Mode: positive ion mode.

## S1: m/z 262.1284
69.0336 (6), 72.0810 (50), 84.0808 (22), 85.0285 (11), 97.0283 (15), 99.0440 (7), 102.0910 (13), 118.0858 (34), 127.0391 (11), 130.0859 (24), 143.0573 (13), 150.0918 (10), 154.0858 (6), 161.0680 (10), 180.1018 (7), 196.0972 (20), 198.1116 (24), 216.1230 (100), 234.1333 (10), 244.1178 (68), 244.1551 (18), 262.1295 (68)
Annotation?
Ion formula C11H20NO6+; adduct and structure open. (p = 1.00). It comes off at 22 s.
Possible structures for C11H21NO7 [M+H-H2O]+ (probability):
- N-(1-Deoxy-1-fructosyl)valine, CC(C)C(NCC1(O)OC(CO)C(O)C1O)C(=O)O: 0.15
- CC(C)C(NCC(=O)C(O)C(O)C(O)CO)C(=O)O: 0.10
- N-(1-deoxy-fructopyranos-1-yl)-valine betaine, CC(C)C(NCC1(O)OCC(O)C(O)C1O)C(=O)O: 0.04
- not listed: 0.71
Peaks:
- 69.0336: C4H5O+
- 72.0810: C4H10N+
- 84.0808: C5H10N+
- 85.0285: C4H5O2+
- 97.0283: C5H5O2+
- 99.0440: C5H7O2+
- 102.0910: C5H12NO+
- 118.0858: C5H12NO2+
- 127.0391: C6H7O3+
- 130.0859: C6H12NO2+
- 150.0918: C9H12NO+
- 154.0858: C8H12NO2+
- 180.1018: C10H14NO2+ (CH6O4 lost)
- 196.0972: C10H14NO3+ (CH6O3 lost)
- 198.1116: C10H16NO3+ (CH2O2 + H2O lost)
- 216.1230: C10H18NO4+ (CH2O2 lost)
- 234.1333: C10H20NO5+ (CO lost)
- 244.1178: C11H18NO5+ (H2O lost)
- 262.1295: C11H20NO6+ (precursor)

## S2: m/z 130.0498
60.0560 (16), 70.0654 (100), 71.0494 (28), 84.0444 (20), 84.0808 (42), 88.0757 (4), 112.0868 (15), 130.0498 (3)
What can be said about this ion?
Ion formula C5H8NO3+; adduct and structure open. Likely class: Carboxylic acids and derivatives. (p = 1.00). It comes off at 23 s.
Possible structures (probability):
- Pyroglutamic acid, O=C1CCC(C(=O)O)N1 as [M+H]+: 0.40
- glutamic acid, NC(CCC(=O)O)C(=O)O as [M+H-H2O]+: 0.13
- 4-Oxoproline, O=C1CNC(C(=O)O)C1 as [M+H]+: 0.05
- not listed: 0.42
Peaks:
- 71.0494: C4H7O+ (CHNO2 lost)
- 84.0444: C4H6NO+ (CH2O2 lost)
- 130.0498: C5H8NO3+ (precursor)

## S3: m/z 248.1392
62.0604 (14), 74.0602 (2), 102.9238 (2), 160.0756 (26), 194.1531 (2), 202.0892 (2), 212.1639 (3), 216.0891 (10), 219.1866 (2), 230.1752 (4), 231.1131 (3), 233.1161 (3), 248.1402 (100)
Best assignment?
Ion formula C13H18N3O2+; adduct and structure open. (p = 0.90). It comes off at 131 s.
Peaks:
- 62.0604: C2H8NO+
- 74.0602: C3H8NO+
- 160.0756: C10H10NO+ (C3H8N2O lost)
- 216.0891: C12H12N2O2+•
- 231.1131: C13H15N2O2+ (NH3 lost)
- 233.1161: C12H15N3O2+•
- 248.1402: C13H18N3O2+ (precursor)

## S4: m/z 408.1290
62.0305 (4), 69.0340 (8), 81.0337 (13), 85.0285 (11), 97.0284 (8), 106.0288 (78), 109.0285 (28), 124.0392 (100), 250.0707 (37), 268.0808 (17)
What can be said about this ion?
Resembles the [M+H]+ spectrum of Poliothrysoside (O=C(OCC1OC(Oc2ccc(O)cc2CO)C(O)C(O)C1O)c1ccccc1, m/z 407.1337); the precursor differs by +N -CH. So [M+H]+ of C19H21NO9. The scaffold is a hypothesis. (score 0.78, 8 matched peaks). It comes off at 151 s.
Peaks:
- 81.0337: C5H5O+
- 85.0285: C4H5O2+
- 97.0284: C5H5O2+
- 106.0288: C6H4NO+
- 109.0285: C6H5O2+
- 124.0392: C6H6NO2+
- 250.0707: C12H12NO5+
- 268.0808: C12H14NO6+

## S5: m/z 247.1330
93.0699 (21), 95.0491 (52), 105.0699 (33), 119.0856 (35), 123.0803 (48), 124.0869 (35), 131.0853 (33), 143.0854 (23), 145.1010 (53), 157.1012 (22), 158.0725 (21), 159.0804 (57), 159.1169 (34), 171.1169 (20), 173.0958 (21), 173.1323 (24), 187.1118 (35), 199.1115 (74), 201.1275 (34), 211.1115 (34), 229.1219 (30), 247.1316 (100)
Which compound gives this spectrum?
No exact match. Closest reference: Dihydroartemisinin, CC1CCC2C(C)C(O)OC3OC4(C)CCC1C32OO4 ([M+H-2H2O]+ 249.1485), shifted by -2.0157 (-H2). Ion formula C15H19O3+. The formula is firmer than the structure. It comes off at 154 s.
Peaks:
- 93.0699: C7H9+
- 95.0491: C6H7O+
- 105.0699: C8H9+
- 119.0856: C9H11+
- 123.0803: C8H11O+
- 131.0853: C10H11+
- 143.0854: C11H11+
- 145.1010: C11H13+
- 157.1012: C12H13+ (C3H6O3 lost)
- 159.0804: C11H11O+ (C4H8O2 lost)
- 159.1169: C12H15+ (C3H4O3 lost)
- 171.1169: C13H15+ (C2H4O3 lost)
- 173.0958: C12H13O+ (C3H6O2 lost)
- 173.1323: C13H17+ (C2H2O3 lost)
- 187.1118: C13H15O+ (C2H4O2 lost)
- 201.1275: C14H17O+ (CH2O2 lost)
- 211.1115: C15H15O+ (2 H2O lost)
- 229.1219: C15H17O2+ (H2O lost)
- 247.1316: C15H19O3+ (precursor)

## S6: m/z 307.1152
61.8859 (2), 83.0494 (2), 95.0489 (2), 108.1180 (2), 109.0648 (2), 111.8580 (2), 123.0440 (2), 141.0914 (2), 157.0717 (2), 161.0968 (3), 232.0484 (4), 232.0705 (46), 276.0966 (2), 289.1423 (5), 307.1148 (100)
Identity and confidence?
Likely formula C14H20O6 ([M+Na]+, ion C14H20NaO6+). (p = 0.94). It comes off at 163 s.
Possible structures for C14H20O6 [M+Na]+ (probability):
- COc1cc(C=CCO)cc(OC)c1OC(CO)CO: 0.48
- not listed: 0.52
Peaks:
- 95.0489: C6H7O+
- 109.0648: C7H9O+
- 141.0914: C8H13O2+
- 161.0968: C11H13O+
- 232.0705: C11H13NaO4+•
- 307.1148: C14H20NaO6+ (precursor)

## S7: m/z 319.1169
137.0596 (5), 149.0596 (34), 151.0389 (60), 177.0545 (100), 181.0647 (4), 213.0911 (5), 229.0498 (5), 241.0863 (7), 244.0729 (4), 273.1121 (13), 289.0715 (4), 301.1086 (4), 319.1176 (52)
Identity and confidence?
Likely formula C17H18O6 ([M+H]+, ion C17H19O6+). (p = 0.99). It comes off at 179 s.
Possible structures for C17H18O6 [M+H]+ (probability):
- COc1cc(C(=O)C(CO)c2ccc(O)c(OC)c2)ccc1O: 0.41
- Erone, COc1cc(C(=O)C(CO)Oc2ccccc2OC)ccc1O: 0.18
- COc1ccc(C(=O)C(O)Cc2ccc(O)c(OC)c2)c(O)c1: 0.07
- COc1ccc(O)c(C(=O)C(CO)c2ccc(OC)c(O)c2)c1: 0.04
- not listed: 0.30
Peaks:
- 137.0596: C8H9O2+
- 149.0596: C9H9O2+
- 151.0389: C8H7O3+
- 177.0545: C10H9O3+
- 181.0647: C13H9O+
- 213.0911: C14H13O2+
- 229.0498: C13H9O4+ (C4H10O2 lost)
- 241.0863: C15H13O3+ (C2H6O3 lost)
- 273.1121: C16H17O4+ (CH2O2 lost)
- 319.1176: C17H19O6+ (precursor)

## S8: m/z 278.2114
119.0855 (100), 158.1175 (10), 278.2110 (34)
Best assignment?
Ion formula C17H28NO2+; adduct and structure open. (p = 1.00). It comes off at 201 s.
Possible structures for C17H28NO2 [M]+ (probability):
- CCc1ccc(C[N+](C)(C)CCCCCC(=O)O)cc1 (in silico): 0.15
- not listed: 0.85
Peaks:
- 119.0855: C9H11+
- 158.1175: C8H16NO2+
- 278.2110: C17H28NO2+ (precursor)

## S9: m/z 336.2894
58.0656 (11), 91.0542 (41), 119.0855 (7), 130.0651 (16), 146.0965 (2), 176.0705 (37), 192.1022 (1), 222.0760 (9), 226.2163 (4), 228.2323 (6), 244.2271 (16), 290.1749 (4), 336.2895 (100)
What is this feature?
Likely formula C21H38NO2 ([M]+, ion C21H38NO2+). Likely class: Benzene and substituted derivatives. (p = 0.92). It comes off at 205 s.
Possible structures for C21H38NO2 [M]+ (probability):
- C[N+](C)(CCCCCCCCCCC(O)CO)Cc1ccccc1 (in silico): 0.17
- not listed: 0.83
Peaks:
- 58.0656: C3H8N+
- 91.0542: C7H7+
- 119.0855: C9H11+
- 130.0651: C9H8N+
- 146.0965: C10H12N+
- 226.2163: C14H28NO+
- 228.2323: C14H30NO+
- 244.2271: C14H30NO2+ (C7H8 lost)
- 336.2895: C21H38NO2+ (precursor)

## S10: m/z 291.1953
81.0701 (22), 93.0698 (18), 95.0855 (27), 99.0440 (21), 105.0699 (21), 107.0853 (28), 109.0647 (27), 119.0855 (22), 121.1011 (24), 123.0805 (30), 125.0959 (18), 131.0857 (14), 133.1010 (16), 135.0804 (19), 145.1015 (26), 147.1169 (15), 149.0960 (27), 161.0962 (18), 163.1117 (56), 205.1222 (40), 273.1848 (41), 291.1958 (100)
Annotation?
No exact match. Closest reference: Dihydroartemisinin, CC1CCC2C(C)C(O)OC3OC4(C)CCC1C32OO4 ([M+H-2H2O]+ 249.1485), shifted by +42.0470 (+C3H6). That gives C18H27O3+. The formula is firmer than the structure. It comes off at 209 s.
Peaks:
- 81.0701: C6H9+
- 93.0698: C7H9+
- 95.0855: C7H11+
- 105.0699: C8H9+
- 107.0853: C8H11+
- 109.0647: C7H9O+
- 119.0855: C9H11+
- 123.0805: C8H11O+
- 125.0959: C8H13O+
- 131.0857: C10H11+
- 133.1010: C10H13+
- 135.0804: C9H11O+
- 145.1015: C11H13+
- 147.1169: C11H15+
- 149.0960: C10H13O+
- 161.0962: C11H13O+
- 163.1117: C11H15O+
- 273.1848: C18H25O2+ (H2O lost)
- 291.1958: C18H27O3+ (precursor)

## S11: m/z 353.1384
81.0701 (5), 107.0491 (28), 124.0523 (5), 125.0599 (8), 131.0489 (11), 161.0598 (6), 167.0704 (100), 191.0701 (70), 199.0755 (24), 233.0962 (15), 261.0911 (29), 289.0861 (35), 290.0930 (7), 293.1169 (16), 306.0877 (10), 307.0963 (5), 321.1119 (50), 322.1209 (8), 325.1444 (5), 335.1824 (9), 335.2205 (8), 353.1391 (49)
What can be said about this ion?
Ion formula C21H21O5+; adduct and structure open. (p = 0.93). It comes off at 215 s.
Peaks:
- 81.0701: C6H9+
- 107.0491: C7H7O+
- 125.0599: C7H9O2+
- 131.0489: C9H7O+
- 161.0598: C10H9O2+
- 167.0704: C9H11O3+
- 191.0701: C11H11O3+
- 199.0755: C13H11O2+
- 233.0962: C17H13O+
- 261.0911: C18H13O2+ (C3H8O3 lost)
- 289.0861: C19H13O3+ (C2H8O2 lost)
- 293.1169: C19H17O3+ (C2H4O2 lost)
- 306.0877: C19H14O4+•
- 307.0963: C19H15O4+ (C2H6O lost)
- 321.1119: C20H17O4+ (CH4O lost)
- 353.1391: C21H21O5+ (precursor)

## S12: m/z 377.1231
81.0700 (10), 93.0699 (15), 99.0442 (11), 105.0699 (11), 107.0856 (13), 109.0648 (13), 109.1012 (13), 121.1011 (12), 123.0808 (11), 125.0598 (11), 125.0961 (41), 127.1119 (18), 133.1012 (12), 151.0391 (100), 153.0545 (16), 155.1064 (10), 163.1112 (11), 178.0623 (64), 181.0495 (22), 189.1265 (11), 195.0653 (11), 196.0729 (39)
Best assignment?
Likely formula C19H20O8 ([M+H]+, ion C19H21O8+). (p = 0.82). It comes off at 222 s.
Peaks:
- 81.0700: C6H9+
- 93.0699: C7H9+
- 99.0442: C5H7O2+
- 105.0699: C8H9+
- 107.0856: C8H11+
- 109.0648: C7H9O+
- 109.1012: C8H13+
- 123.0808: C8H11O+
- 125.0598: C7H9O2+
- 125.0961: C8H13O+
- 127.1119: C8H15O+
- 133.1012: C10H13+
- 151.0391: C8H7O3+
- 153.0545: C8H9O3+
- 155.1064: C9H15O2+
- 163.1112: C11H15O+
- 178.0623: C10H10O3+•
- 181.0495: C9H9O4+
- 189.1265: C13H17O+
- 195.0653: C10H11O4+
- 196.0729: C10H12O4+•

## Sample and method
Source given for the study: environmental samples
MS platform: Q Exactive
Study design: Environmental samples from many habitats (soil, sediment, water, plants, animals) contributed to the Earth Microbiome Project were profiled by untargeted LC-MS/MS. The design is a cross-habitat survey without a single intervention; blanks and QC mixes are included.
Sample metadata: method: C18 reversed-phase, positive mode, Q Exactive DDA
Study: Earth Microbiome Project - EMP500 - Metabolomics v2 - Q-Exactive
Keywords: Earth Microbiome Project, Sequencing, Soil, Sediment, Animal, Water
